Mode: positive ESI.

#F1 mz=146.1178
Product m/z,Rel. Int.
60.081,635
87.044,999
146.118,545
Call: Ion formula C7H16NO2+; adduct and structure open. It comes off at 1.4 min.
Annotated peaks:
146.118 C7H16NO2+ (precursor)
87.044 C4H7O2+
60.081 C3H10N+
Candidates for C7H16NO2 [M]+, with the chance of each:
Deoxycarnitine, C[N+](C)(C)CCCC(=O)O (0.28)
Acetylcholine, CC(=O)OCC[N+](C)(C)C (0.19)
none of these (0.53)

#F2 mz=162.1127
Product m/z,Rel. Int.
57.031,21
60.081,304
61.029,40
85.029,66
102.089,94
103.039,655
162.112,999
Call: Ion formula C7H16NO3+; adduct and structure open. It comes off at 1.3 min.
Annotated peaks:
162.112 C7H16NO3+ (precursor)
103.039 C4H7O3+
85.029 C4H5O2+
61.029 C2H5O2+
60.081 C3H10N+

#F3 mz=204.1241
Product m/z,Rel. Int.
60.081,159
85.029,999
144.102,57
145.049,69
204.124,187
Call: Ion formula C9H18NO4+; adduct and structure open. Class: Carboxylic acids and derivatives. It comes off at 1.8 min.
Annotated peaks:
204.124 C9H18NO4+ (precursor)
144.102 C7H14NO2+
85.029 C4H5O2+
60.081 C3H10N+

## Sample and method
Organism: Mus musculus
Acquired on: 6545 Q-TOF LC/MS
Material: bronchoalveolar lavage fluid
Health: ARDS model
Latitude and longitude as deposited: 40.00 N, 83.02 W
Treatment: sham (no EV treatment)
Extract: chloroform-methanol-water (1:3:1)
Title: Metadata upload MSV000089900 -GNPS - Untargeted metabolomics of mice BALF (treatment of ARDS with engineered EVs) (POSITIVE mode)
